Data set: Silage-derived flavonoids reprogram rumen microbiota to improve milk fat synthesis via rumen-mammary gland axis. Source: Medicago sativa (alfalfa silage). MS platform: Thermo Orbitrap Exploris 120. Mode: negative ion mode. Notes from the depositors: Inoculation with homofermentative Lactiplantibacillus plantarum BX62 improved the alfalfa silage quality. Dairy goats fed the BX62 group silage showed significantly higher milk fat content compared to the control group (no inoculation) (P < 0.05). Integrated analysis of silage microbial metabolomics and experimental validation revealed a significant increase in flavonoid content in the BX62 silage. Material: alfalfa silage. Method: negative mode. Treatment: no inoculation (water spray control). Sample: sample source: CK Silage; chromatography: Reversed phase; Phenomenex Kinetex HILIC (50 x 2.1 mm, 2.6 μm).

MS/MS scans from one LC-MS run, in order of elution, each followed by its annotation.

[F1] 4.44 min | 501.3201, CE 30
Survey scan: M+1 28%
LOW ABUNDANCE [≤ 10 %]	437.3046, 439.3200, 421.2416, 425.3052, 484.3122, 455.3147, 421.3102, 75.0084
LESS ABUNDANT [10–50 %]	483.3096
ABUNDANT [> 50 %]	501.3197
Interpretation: Composition C30H45O6-; not identified further. Likely class: Prenol lipids. Estimated probability 0.99.
Peaks:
75.0084 C2H3O3-
421.3102 C29H41O2- (loss of CH4O4)
425.3052 C28H41O3- (loss of C2H4O3)
437.3046 C29H41O3- (loss of CH2O2 + H2O)
439.3200 C29H43O3- (loss of CH2O3)
455.3147 C29H43O4- (loss of CH2O2)
483.3096 C30H43O5- (loss of H2O)
501.3197 precursor

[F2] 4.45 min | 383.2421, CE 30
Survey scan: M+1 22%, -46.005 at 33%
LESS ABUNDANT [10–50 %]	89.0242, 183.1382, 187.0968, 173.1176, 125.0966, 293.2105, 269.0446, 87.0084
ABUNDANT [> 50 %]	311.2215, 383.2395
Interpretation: Unassigned.

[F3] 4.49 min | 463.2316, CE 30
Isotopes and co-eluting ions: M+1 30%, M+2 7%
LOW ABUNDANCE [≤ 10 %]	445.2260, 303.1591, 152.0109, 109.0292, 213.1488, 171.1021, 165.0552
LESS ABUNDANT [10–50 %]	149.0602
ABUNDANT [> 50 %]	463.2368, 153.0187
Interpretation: No confident match or formula.

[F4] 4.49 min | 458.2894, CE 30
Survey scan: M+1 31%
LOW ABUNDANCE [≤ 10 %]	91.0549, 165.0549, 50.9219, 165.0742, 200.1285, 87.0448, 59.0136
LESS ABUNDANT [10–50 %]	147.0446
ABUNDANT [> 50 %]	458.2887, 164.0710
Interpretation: Ion C27H40NO5-, likely [M-H]- of C27H41NO5; structure open. Likely class: Carboxylic acids and derivatives. Estimated probability 0.84.
Peaks:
59.0136 C2H3O2-
87.0448 C4H7O2-
91.0549 C7H7-
147.0446 C9H7O2-
164.0710 C9H10NO2-
165.0549 C9H9O3-
200.1285 C10H18NO3-
458.2887 precursor

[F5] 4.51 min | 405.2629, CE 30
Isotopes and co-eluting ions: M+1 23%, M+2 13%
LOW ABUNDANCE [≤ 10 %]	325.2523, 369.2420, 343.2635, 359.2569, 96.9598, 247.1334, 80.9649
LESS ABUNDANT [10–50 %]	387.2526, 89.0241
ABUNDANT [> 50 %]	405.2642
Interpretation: Composition C24H37O5-; not identified further. Estimated probability 1.00.
Peaks:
89.0241 C3H5O3-
247.1334 C15H19O3-
325.2523 C23H33O- (loss of CH4O4)
343.2635 C23H35O2- (loss of CH2O3)
359.2569 C23H35O3- (loss of CH2O2)
369.2420 C24H33O3- (loss of 2 H2O)
387.2526 C24H35O4- (loss of H2O)
405.2642 precursor

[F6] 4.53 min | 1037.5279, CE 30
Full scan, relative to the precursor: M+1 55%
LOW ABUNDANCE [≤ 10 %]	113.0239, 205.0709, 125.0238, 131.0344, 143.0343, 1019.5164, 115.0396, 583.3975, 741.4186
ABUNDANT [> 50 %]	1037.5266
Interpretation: Ion C53H81O20-, likely [M-H]- of C53H82O20; structure open. Likely class: Organooxygen compounds. Estimated probability 0.97.
Chance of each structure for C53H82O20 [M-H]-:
3-Rha(1-2)Ara(1-2)GluA-22-DDMP Soyasaponenol B (NMR), CC1=C(O)C(=O)CC(OC2CC(C)(C)CC3C4=CCC5C6(C)CCC(OC7OC(C(=O)O)C(O)C(O)C7OC7OCC(O)C(O)C7OC7OC(C)C(O)C(O)C7O)C(C)(CO)C6CCC5(C)C4(C)CCC23C)O1: 0.25
none of these: 0.75
Peaks:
113.0239 C5H5O3-
115.0396 C5H7O3-
125.0238 C6H5O3-
131.0344 C5H7O4-
143.0343 C6H7O4-
205.0709 C8H13O6-
583.3975 C36H55O6-
741.4186 C42H61O11-
1019.5164 C53H79O19- (loss of H2O)
1037.5266 precursor

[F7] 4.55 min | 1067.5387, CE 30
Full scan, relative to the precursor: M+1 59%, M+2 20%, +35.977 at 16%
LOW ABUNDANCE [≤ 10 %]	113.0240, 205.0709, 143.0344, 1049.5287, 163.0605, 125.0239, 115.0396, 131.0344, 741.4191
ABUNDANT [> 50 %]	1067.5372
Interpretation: Composition C54H83O21-; not identified further. Likely class: Prenol lipids. Estimated probability 0.99.
Peaks:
113.0240 C5H5O3-
115.0396 C5H7O3-
125.0239 C6H5O3-
131.0344 C5H7O4-
143.0344 C6H7O4-
163.0605 C6H11O5-
205.0709 C8H13O6-
741.4191 C42H61O11-
1049.5287 C54H81O20- (loss of H2O)
1067.5372 precursor

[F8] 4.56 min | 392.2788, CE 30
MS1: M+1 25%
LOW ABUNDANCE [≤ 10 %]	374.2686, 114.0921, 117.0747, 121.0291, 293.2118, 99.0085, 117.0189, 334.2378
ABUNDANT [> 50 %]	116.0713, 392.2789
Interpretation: Ion C23H38NO4-, likely [M-H]- of C23H39NO4; structure open. Likely class: Carboxylic acids and derivatives. Estimated probability 0.99.
Peaks:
114.0921 C6H12NO-
116.0713 C5H10NO2-
374.2686 C23H36NO3- (loss of H2O)
392.2789 precursor

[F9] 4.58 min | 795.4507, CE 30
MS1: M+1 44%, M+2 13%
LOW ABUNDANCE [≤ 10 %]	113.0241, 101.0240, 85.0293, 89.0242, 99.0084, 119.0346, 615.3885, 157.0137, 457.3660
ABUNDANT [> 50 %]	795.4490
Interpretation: Ion C42H67O14-, likely [M-H]- of C42H68O14; structure open. Likely class: Prenol lipids. Estimated probability 1.00.
Chance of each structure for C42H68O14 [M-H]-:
Soyasaponin III, CC1(C)CC(O)C2(C)CCC3(C)C(=CCC4C5(C)CCC(OC6OC(C(=O)O)C(O)C(O)C6OC6OC(CO)C(O)C(O)C6O)C(C)(CO)C5CCC43C)C2C1: 0.30
CC1(C)CCC2(CO)C(O)CC3(C)C(=CCC4C5(C)CCC(OC6OC(C(=O)O)C(O)C(O)C6OC6OC(CO)C(O)C(O)C6O)C(C)(C)C5CCC43C)C2C1: 0.05
CC1(C)CCC2(CO)C(O)CC3(C)C(=CCC4C5(C)CCC(OC6OC(C(=O)O)C(O)C(OC7OC(CO)C(O)C(O)C7O)C6O)C(C)(C)C5CCC43C)C2C1: 0.04
none of these: 0.61
Peaks:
85.0293 C4H5O2-
89.0242 C3H5O3-
99.0084 C4H3O3-
101.0240 C4H5O3-
113.0241 C5H5O3-
119.0346 C4H7O4-
157.0137 C6H5O5-
457.3660 C30H49O3-
615.3885 C36H55O8-
795.4490 precursor

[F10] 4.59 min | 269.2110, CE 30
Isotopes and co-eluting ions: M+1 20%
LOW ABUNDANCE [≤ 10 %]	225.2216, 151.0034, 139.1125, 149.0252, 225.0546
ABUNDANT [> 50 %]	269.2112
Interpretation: Composition C16H29O3-; not identified further. Estimated probability 0.94.
Peaks:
139.1125 C9H15O-
225.2216 C15H29O- (loss of CO2)
269.2112 precursor

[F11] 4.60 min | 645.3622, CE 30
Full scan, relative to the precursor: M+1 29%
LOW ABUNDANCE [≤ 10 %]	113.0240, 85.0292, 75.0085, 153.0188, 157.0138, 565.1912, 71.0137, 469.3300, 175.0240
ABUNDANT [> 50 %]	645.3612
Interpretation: Ion C36H53O10-, likely [M-H]- of C36H54O10; structure open. Estimated probability 0.96.
Peaks:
71.0137 C3H3O2-
75.0085 C2H3O3-
85.0292 C4H5O2-
113.0240 C5H5O3-
153.0188 C7H5O4-
157.0138 C6H5O5-
175.0240 C6H7O6-
469.3300 C30H45O4-
645.3612 precursor

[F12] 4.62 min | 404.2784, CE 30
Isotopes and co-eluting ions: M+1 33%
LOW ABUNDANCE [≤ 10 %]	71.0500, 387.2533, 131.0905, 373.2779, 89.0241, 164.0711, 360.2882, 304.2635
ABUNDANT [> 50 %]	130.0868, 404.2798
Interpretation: Best ion formula, uncertain: C24H38NO4-. Likely class: Carboxylic acids and derivatives. Estimated probability 0.67.
Peaks:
71.0500 C4H7O-
130.0868 C6H12NO2-
404.2798 precursor

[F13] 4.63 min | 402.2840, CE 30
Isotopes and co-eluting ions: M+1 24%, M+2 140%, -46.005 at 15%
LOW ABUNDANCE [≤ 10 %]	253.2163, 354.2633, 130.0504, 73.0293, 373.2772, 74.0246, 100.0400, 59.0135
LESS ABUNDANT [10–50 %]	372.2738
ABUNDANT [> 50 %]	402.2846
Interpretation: Composition C21H40NO6-; not identified further. Estimated probability 1.00.
Peaks:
59.0135 C2H3O2-
73.0293 C3H5O2-
74.0246 C2H4NO2-
100.0400 C4H6NO2-
130.0504 C5H8NO3-
253.2163 C16H29O2-
354.2633 C20H36NO4- (loss of CH4O2)
372.2738 C20H38NO5- (loss of CH2O)
402.2846 precursor

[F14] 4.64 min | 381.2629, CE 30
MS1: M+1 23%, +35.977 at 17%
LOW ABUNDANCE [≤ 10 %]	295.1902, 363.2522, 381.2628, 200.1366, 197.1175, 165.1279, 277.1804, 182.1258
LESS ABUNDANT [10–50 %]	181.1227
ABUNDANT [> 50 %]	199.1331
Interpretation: Composition C22H37O5-; not identified further. Estimated probability 1.00.
Peaks:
181.1227 C11H17O2-
197.1175 C11H17O3-
199.1331 C11H19O3-
295.1902 C17H27O4- (loss of C5H10O)
363.2522 C22H35O4- (loss of H2O)
381.2628 precursor

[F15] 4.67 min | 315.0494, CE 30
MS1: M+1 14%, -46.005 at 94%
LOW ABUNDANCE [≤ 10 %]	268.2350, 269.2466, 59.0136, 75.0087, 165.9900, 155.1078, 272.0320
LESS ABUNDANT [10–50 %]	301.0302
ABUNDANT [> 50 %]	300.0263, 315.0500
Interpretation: Composition C16H11O7-; not identified further. Likely class: Flavonoids. Estimated probability 1.00.
Peaks:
300.0263 C15H8O7-•
315.0500 precursor

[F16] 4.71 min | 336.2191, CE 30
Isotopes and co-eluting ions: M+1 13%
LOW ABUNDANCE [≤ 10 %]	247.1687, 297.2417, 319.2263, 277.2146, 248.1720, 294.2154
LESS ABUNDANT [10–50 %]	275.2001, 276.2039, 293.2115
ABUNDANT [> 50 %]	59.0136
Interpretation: Unknown.

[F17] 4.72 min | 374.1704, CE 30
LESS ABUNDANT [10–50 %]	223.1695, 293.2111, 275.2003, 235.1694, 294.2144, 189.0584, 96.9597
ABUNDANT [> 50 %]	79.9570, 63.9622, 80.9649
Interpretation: No confident match or formula.

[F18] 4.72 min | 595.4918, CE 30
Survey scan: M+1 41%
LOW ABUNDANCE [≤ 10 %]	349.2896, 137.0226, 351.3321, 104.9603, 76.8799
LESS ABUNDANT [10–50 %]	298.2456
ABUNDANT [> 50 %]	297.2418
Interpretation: Composition C36H67O6-; not identified further. Estimated probability 0.92.
Peaks:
297.2418 C18H33O3-

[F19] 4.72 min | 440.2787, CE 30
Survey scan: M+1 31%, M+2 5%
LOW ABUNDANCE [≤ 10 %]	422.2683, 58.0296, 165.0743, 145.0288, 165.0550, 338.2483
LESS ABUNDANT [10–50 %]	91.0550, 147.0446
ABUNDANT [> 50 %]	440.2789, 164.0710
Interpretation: Ion C27H38NO4-, likely [M-H]- of C27H39NO4; structure open. Likely class: Carboxylic acids and derivatives. Estimated probability 0.98.
Peaks:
58.0296 C2H4NO-
91.0550 C7H7-
147.0446 C9H7O2-
164.0710 C9H10NO2-
422.2683 C27H36NO3- (loss of H2O)
440.2789 precursor

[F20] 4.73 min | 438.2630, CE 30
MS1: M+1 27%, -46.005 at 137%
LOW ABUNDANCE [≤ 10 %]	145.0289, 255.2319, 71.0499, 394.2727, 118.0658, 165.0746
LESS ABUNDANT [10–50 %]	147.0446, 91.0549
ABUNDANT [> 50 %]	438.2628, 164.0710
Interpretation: Composition C27H36NO4-; not identified further. Likely class: Carboxylic acids and derivatives. Estimated probability 0.98.
Peaks:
71.0499 C4H7O-
91.0549 C7H7-
118.0658 C8H8N-
145.0289 C9H5O2-
147.0446 C9H7O2-
164.0710 C9H10NO2-
394.2727 C26H36NO2- (loss of CO2)
438.2628 precursor

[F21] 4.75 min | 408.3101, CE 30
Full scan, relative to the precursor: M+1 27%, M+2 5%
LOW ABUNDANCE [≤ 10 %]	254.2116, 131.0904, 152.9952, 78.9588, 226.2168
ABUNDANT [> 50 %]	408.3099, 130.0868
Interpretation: Ion C24H42NO4-, likely [M-H]- of C24H43NO4; structure open. Likely class: Carboxylic acids and derivatives. Estimated probability 0.98.
Peaks:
130.0868 C6H12NO2-
254.2116 C15H28NO2-
408.3099 precursor

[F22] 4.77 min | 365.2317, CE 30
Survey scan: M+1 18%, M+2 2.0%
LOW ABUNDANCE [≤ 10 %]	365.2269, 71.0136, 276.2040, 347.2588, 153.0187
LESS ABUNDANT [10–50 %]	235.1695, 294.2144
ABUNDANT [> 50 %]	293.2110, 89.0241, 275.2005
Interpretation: Composition C21H33O5-; not identified further. Estimated probability 1.00.
Peaks:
71.0136 C3H3O2-
89.0241 C3H5O3-
153.0187 C7H5O4-
235.1695 C15H23O2-
275.2005 C18H27O2- (loss of C3H6O3)
293.2110 C18H29O3- (loss of C3H4O2)

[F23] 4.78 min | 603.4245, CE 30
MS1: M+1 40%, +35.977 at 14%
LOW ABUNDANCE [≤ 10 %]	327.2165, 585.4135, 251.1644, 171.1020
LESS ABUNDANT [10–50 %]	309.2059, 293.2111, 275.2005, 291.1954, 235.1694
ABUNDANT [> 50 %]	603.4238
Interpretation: Composition C36H59O7-; not identified further. Estimated probability 0.93.
Peaks:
171.1020 C9H15O3-
235.1694 C15H23O2-
251.1644 C15H23O3-
275.2005 C18H27O2-
291.1954 C18H27O3-
293.2111 C18H29O3-
309.2059 C18H29O4-
327.2165 C18H31O5-
585.4135 C36H57O6- (loss of H2O)
603.4238 precursor

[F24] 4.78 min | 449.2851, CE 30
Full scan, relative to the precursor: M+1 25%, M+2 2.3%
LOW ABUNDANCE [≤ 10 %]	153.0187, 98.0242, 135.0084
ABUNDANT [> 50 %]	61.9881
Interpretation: Precursor ion composition C21H41N2O8-; no structure assigned.
Peaks:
153.0187 C7H5O4-

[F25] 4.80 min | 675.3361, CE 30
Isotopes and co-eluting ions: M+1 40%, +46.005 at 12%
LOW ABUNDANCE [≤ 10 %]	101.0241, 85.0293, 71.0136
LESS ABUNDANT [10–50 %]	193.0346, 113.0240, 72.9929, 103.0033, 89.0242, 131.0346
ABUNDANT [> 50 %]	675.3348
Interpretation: Ion C36H51O12-, likely [M-H]- of C36H52O12; structure open. Estimated probability 0.96.
Peaks:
71.0136 C3H3O2-
72.9929 C2HO3-
85.0293 C4H5O2-
89.0242 C3H5O3-
101.0241 C4H5O3-
103.0033 C3H3O4-
113.0240 C5H5O3-
131.0346 C5H7O4-
193.0346 C6H9O7-
675.3348 precursor

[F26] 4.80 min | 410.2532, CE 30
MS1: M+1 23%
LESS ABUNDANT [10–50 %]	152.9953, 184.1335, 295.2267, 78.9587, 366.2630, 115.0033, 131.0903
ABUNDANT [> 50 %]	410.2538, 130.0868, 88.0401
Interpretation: Ion C22H36NO6-, likely [M-H]- of C22H37NO6; structure open. Estimated probability 0.95.
Peaks:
88.0401 C3H6NO2-
115.0033 C4H3O4-
130.0868 C6H12NO2-
184.1335 C10H18NO2-
295.2267 C18H31O3-
366.2630 C21H36NO4- (loss of CO2)
410.2538 precursor

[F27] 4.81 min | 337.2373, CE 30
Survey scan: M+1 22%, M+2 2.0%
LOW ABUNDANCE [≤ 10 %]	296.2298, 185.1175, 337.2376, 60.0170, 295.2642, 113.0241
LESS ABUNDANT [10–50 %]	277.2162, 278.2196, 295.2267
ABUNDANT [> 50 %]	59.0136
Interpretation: Composition C20H33O4-; not identified further. Estimated probability 1.00.
Peaks:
59.0136 C2H3O2-
185.1175 C10H17O3-
277.2162 C18H29O2- (loss of C2H4O2)
295.2267 C18H31O3- (loss of C2H2O)
337.2376 precursor

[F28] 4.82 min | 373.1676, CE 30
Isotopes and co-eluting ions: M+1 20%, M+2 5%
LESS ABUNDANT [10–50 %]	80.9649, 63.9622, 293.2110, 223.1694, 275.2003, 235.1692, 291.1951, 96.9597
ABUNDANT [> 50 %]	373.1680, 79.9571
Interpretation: Ion C18H29O6S-, likely [M-H]- of C18H30O6S; structure open. Estimated probability 0.99.
Peaks:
80.9649 HO3S-
96.9597 HO4S-
223.1694 C14H23O2-
235.1692 C15H23O2-
275.2003 C18H27O2- (loss of H2O4S)
291.1951 C18H27O3- (loss of H2O3S)
293.2110 C18H29O3- (loss of SO3)
373.1680 precursor

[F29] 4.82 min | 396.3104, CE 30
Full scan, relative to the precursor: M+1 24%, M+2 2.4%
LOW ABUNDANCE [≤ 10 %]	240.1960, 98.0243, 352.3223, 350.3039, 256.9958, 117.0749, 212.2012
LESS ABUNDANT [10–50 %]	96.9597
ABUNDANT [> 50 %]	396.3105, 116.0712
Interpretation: Ion C23H42NO4-, likely [M-H]- of C23H43NO4; structure open. Likely class: Carboxylic acids and derivatives. Estimated probability 0.99.
Peaks:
98.0243 C4H4NO2-
116.0712 C5H10NO2-
240.1960 C14H26NO2-
396.3105 precursor

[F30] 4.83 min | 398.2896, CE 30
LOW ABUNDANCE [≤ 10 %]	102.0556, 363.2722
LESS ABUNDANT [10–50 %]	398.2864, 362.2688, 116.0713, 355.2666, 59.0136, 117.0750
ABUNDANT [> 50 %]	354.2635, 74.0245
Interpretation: Ion C22H40NO5-, likely [M-H]- of C22H41NO5; structure open. Likely class: Carboxylic acids and derivatives. Estimated probability 0.99.
Peaks:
59.0136 C2H3O2-
74.0245 C2H4NO2-
102.0556 C4H8NO2-
116.0713 C5H10NO2-
354.2635 C20H36NO4- (loss of C2H4O)
362.2688 C22H36NO3- (loss of 2 H2O)
398.2864 precursor

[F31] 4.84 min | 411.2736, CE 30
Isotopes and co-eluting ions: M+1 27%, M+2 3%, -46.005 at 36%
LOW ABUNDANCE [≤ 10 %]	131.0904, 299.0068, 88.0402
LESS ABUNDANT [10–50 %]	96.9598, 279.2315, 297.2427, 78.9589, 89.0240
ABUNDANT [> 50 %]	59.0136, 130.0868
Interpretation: Composition C23H39O6-; not identified further. Another ion of the same compound would help confirm this. Estimated probability 0.91.
Peaks:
59.0136 C2H3O2-
89.0240 C3H5O3-
279.2315 C18H31O2-
297.2427 C18H33O3-

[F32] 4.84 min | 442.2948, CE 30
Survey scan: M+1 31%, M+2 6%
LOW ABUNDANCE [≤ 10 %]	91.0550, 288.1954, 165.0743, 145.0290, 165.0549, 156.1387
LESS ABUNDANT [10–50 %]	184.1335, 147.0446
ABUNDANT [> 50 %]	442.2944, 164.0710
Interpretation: Ion C27H40NO4-, likely [M-H]- of C27H41NO4; structure open. Likely class: Carboxylic acids and derivatives. Estimated probability 0.96.
Peaks:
91.0550 C7H7-
145.0290 C9H5O2-
147.0446 C9H7O2-
164.0710 C9H10NO2-
184.1335 C10H18NO2-
288.1954 C18H26NO2-
442.2944 precursor

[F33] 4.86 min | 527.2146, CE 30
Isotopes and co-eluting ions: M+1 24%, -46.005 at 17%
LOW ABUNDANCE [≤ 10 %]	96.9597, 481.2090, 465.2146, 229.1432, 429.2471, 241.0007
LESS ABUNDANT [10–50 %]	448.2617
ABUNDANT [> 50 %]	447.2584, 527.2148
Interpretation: Composition C22H39O12S-; not identified further. Likely class: Fatty Acyls. Estimated probability 0.96.
Peaks:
96.9597 HO4S-
447.2584 C22H39O9- (loss of SO3)
465.2146 C21H37O9S- (loss of CH2O3)
481.2090 C21H37O10S- (loss of CH2O2)
527.2148 precursor

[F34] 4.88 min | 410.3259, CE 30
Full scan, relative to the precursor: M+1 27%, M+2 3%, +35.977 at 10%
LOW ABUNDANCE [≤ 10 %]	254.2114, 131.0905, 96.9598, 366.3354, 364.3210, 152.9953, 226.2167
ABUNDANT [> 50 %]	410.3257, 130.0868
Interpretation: Ion C24H44NO4-, likely [M-H]- of C24H45NO4; structure open. Likely class: Carboxylic acids and derivatives. Estimated probability 0.99.
Peaks:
130.0868 C6H12NO2-
254.2114 C15H28NO2-
410.3257 precursor

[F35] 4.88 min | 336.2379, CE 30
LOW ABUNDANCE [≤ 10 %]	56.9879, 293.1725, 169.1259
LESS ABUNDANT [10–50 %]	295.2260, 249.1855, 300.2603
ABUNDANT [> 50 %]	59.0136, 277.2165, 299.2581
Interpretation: No annotation.

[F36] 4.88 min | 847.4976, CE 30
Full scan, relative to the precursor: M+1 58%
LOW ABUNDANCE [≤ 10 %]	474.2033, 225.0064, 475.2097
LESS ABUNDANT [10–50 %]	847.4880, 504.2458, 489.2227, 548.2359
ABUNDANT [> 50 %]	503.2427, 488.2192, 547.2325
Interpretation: Unknown.

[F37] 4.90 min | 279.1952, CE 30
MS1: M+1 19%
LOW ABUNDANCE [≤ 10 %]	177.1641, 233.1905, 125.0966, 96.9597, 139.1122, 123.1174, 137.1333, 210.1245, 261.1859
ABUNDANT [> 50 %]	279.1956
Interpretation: Composition C17H27O3-; not identified further. Estimated probability 0.99.
Peaks:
123.1174 C9H15-
125.0966 C8H13O-
137.1333 C10H17-
139.1122 C9H15O-
177.1641 C13H21-
210.1245 C12H18O3-•
233.1905 C16H25O- (loss of CH2O2)
261.1859 C17H25O2- (loss of H2O)
279.1956 precursor

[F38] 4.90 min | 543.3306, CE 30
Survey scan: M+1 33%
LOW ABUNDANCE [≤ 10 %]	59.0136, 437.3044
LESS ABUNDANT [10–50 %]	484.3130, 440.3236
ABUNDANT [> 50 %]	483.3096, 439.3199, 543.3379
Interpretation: Not annotated.
